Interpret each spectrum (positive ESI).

{"id": "S1", "precursor_mz": 382.2956, "precursor_charge": "1+", "peak_mz": [89.060, 95.086, 107.086, 109.101, 121.101, 233.154, 261.185, 263.164, 319.168, 319.227, 319.264, 329.247, 347.258, 365.266], "intensity": [657, 260, 230, 272, 231, 216, 322, 287, 212, 520, 230, 333, 999, 289], "ion": ["", "C7H11+", "C8H11+", "C8H13+", "C9H13+", "", "", "", "", "C20H31O3+ (C2H9NO lost)", "C21H35O2+ (CH5NO2 lost)", "C22H33O2+ (2 H2O + NH3 lost)", "C22H35O3+ (H2O + NH3 lost)", ""]}
Result: C22H40NO4+; most likely C22H36O4 as [M+NH4]+. No structure assigned. Estimated probability 0.93. Observed at 599 s.

{"id": "S2", "precursor_mz": 269.2113, "precursor_charge": "1+", "peak_mz": [81.070, 83.086, 93.070, 95.086, 107.086, 109.101, 123.117, 127.112, 133.101, 151.112, 169.123, 187.133, 251.164, 252.097], "intensity": [83, 999, 95, 87, 127, 206, 107, 137, 313, 446, 264, 215, 173, 93], "ion": ["C6H9+", "C6H11+", "C7H9+", "C7H11+", "C8H11+", "C8H13+", "C9H15+", "C8H15O+", "C10H13+", "C10H15O+", "C10H17O2+", "C10H19O3+ (C6H10 lost)", "", ""]}
Result: Composition C16H29O3+; not identified further. Estimated probability 0.99. Observed at 602 s.

{"id": "S3", "precursor_mz": 315.1957, "precursor_charge": "1+", "peak_mz": [81.070, 95.086, 105.034, 109.101, 149.060, 215.184, 223.064, 223.112, 225.043, 241.123, 279.174, 297.185, 299.062, 315.196], "intensity": [63, 81, 179, 81, 999, 100, 96, 70, 178, 52, 50, 120, 55, 118], "ion": ["C6H9+", "C7H11+", "C7H5O+", "C8H13+", "C9H9O2+", "", "", "", "", "C16H17O2+ (C4H10O lost)", "C20H23O+ (2 H2O lost)", "C20H25O2+ (H2O lost)", "", "precursor"]}
Result: Composition C20H27O3+; not identified further. Estimated probability 1.00. Observed at 600 s.

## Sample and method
Source given for the study: environmental samples
Instrument: Q Exactive
Study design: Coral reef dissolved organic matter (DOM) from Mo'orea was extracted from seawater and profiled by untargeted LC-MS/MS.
Material: seawater DOM (PPL extract)
Setting: coral reef, Mo'orea
Method: Q Exactive LC-MS/MS, PPL extract
Title: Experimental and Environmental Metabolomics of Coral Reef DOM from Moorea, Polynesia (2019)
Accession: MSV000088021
